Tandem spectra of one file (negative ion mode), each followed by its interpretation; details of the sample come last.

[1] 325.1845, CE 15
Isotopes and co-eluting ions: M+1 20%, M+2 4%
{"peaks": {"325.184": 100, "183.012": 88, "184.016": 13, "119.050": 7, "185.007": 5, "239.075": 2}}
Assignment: Ion C18H29O3S-, likely [M-H]- of C18H30O3S; structure open. Likely class: Benzene and substituted derivatives. RT = 11.7 min.
Ranked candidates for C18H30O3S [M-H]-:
  4-dodecan-6-ylbenzenesulfonic acid, CCCCCCC(CCCCC)c1ccc(S(=O)(=O)O)cc1 (24%)
  4-dodecan-3-ylbenzenesulfonic acid, CCCCCCCCCC(CC)c1ccc(S(=O)(=O)O)cc1 (13%)
  4-dodecan-5-ylbenzenesulfonic acid, CCCCCCCC(CCCC)c1ccc(S(=O)(=O)O)cc1 (11%)
  Dodecylbenzenesulfonic acid, CCCCCCCCCCCCc1ccc(S(=O)(=O)O)cc1 (5%)
  4-dodecan-4-ylbenzenesulfonic acid, CCCCCCCCC(CCC)c1ccc(S(=O)(=O)O)cc1 (4%)
  something else (43%)
Peak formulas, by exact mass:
  119.050 = C8H7O-
  183.012 = C8H7O3S- loss of C10H22
  325.184 = C18H29O3S- (precursor)

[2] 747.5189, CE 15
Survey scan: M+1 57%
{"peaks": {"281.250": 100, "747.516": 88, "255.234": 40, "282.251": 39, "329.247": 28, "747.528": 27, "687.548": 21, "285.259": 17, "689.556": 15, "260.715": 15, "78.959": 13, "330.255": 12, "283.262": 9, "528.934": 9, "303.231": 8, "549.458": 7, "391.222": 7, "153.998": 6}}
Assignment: No annotation. RT = 11.7 min

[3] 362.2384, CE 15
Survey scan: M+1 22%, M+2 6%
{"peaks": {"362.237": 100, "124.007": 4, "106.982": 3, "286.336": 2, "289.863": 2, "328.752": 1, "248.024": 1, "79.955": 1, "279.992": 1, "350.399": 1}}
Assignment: No annotation. RT = 11.9 min

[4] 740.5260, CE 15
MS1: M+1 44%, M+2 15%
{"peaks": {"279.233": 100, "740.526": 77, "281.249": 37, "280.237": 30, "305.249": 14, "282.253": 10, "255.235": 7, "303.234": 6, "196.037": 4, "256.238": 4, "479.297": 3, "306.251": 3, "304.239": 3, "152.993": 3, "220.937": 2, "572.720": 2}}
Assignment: [M-H]- of PE 18:1_18:2, C41H76NO8P (rule-based lipid annotation). RT = 11.9 min.
Peak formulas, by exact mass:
  196.037 = C5H11NO5P-
  279.233 = C18H31O2-
  281.249 = C18H33O2-
  303.234 = C20H31O2-
  305.249 = C20H33O2-
  740.526 = C41H75NO8P- (precursor)

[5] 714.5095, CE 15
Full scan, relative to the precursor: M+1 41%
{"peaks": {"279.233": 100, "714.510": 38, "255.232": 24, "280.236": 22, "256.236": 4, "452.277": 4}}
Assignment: phosphatidylethanolamine; PE 16:0_18:2; C39H74NO8P; [M-H]-. Chain lengths come from the fragments; sn-positions and double-bond positions are open. RT = 11.9 min.
Peak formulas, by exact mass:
  255.232 = C16H31O2-
  279.233 = C18H31O2-
  714.510 = C39H73NO8P- (precursor)

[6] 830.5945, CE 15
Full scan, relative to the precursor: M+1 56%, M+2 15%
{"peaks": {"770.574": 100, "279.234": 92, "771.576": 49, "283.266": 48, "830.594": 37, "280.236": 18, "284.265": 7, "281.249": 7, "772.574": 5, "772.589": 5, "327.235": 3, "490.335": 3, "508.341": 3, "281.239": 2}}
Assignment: [M+HCOO]- of PC 18:0_18:2, C44H84NO8P (rule-based lipid annotation). RT = 12.1 min.
Peak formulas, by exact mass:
  279.234 = C18H31O2-
  281.249 = C18H33O2-
  770.574 = C43H81NO8P- loss of C2H4O2
  772.589 = C43H83NO8P- loss of C2H2O2
  830.594 = C45H85NO10P- (precursor)

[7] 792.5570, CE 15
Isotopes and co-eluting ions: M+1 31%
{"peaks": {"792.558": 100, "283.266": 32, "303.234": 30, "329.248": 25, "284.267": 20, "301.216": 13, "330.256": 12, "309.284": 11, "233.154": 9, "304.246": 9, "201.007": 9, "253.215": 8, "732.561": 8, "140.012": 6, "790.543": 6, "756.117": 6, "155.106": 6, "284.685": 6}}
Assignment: [M-H]- of PE 18:0_22:5, C45H80NO8P (rule-based lipid annotation). RT = 12.5 min.
Peak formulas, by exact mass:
  140.012 = C2H7NO4P-
  303.234 = C20H31O2-
  329.248 = C22H33O2-
  330.256 = C22H34O2-•
  792.558 = C45H79NO8P- (precursor)

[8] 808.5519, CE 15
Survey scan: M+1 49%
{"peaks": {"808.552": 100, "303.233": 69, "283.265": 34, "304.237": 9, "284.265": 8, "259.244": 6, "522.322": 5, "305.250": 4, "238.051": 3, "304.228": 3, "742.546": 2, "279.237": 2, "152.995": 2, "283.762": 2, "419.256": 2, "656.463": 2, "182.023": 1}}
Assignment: Ion C45H79NO9P-, likely [M-H]- of C45H80NO9P; structure open. Likely class: Glycerophospholipids. RT = 12.8 min.
Ranked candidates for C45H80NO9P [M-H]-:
  CCCCCCC=CCC=CCC=CCC=CCCC(=O)OC(COC(=O)CCCCCCCCCCCCCCCCC)COP(=O)(O)OCC(N)C(C)=O (15%)
  CCC=CCC=CCC=CCC=CCCCCCCC(=O)OCC(COP(=O)(O)OCCNC(=O)CCCCC)OC(=O)CCCCCCCCCCCCC (5%)
  CCCCCC=CCC=CCC=CCC=CCCCC(=O)OC(COC(=O)CCCCCCCCCCCCCCCCC)COP(=O)(O)OCCNC(C)=O (in silico) (5%)
  CCCCCC=CCC=CCC=CCC=CCCCC(=O)OCC(COP(=O)(O)OCCNC(=O)CCCCCCCCCCCCCCCCC)OC(C)=O (3%)
  something else (72%)
Peak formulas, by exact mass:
  238.051 = C14H8NO3-
  259.244 = C19H31-
  283.265 = C18H35O2-
  303.233 = C20H31O2-
  304.228 = C19H30NO2-
  522.322 = C25H49NO8P-
  808.552 = C45H79NO9P- (precursor)

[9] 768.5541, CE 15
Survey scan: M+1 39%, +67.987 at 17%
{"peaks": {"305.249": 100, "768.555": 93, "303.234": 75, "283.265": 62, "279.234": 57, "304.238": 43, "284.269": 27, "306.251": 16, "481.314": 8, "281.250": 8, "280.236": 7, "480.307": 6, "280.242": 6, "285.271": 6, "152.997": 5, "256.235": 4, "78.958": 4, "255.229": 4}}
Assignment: Lipid: PE 18:0_20:3 (C43H80NO8P, [M-H]-). RT = 13.3 min.
Peak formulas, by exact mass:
  152.997 = C3H6O5P-
  279.234 = C18H31O2-
  281.250 = C18H33O2-
  283.265 = C18H35O2-
  303.234 = C20H31O2-
  305.249 = C20H33O2-
  768.555 = C43H79NO8P- (precursor)

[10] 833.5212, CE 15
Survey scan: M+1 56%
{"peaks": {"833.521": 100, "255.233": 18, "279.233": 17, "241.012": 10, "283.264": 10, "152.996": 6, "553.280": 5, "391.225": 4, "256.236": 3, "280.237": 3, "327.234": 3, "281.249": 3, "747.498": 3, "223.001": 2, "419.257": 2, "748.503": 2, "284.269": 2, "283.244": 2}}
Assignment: Lipid: PI 16:0_18:2 (C43H79O13P, [M-H]-). RT = 13.4 min.
Peak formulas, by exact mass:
  152.996 = C3H6O5P-
  223.001 = C6H8O7P-
  241.012 = C6H10O8P-
  255.233 = C16H31O2-
  279.233 = C18H31O2-
  281.249 = C18H33O2-
  283.244 = C21H31-
  283.264 = C18H35O2-
  327.234 = C22H31O2-
  391.225 = C19H36O6P-
  419.257 = C21H40O6P-
  553.280 = C25H46O11P-
  833.521 = C43H78O13P- (precursor)

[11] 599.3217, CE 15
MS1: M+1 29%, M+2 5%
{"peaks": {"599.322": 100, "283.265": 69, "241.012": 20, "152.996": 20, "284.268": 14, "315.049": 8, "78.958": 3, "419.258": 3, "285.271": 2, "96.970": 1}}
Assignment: LPI 18:0, C27H53O12P, [M-H]-; lysophosphatidylinositol by its class-specific fragments. RT = 13.4 min.
Peak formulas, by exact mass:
  78.958 = O3P-
  152.996 = C3H6O5P-
  241.012 = C6H10O8P-
  283.265 = C18H35O2-
  315.049 = C9H16O10P-
  419.258 = C21H40O6P- loss of C6H12O6
  599.322 = C27H52O12P- (precursor)

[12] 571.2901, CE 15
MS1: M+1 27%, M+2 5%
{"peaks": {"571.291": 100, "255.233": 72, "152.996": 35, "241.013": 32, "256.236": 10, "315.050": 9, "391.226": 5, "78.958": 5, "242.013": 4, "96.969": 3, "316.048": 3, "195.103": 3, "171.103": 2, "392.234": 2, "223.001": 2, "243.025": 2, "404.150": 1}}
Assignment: Level 3: LPI 16:0 | C25H49O12P | [M-H]-. RT = 13.5 min.
Peak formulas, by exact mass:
  78.958 = O3P-
  96.969 = H2O4P-
  152.996 = C3H6O5P-
  241.013 = C6H10O8P-
  255.233 = C16H31O2-
  315.050 = C9H16O10P-
  391.226 = C19H36O6P- loss of C6H12O6
  571.291 = C25H48O12P- (precursor)

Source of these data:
Mass spectrometer: Waters SYNAPT G2-S
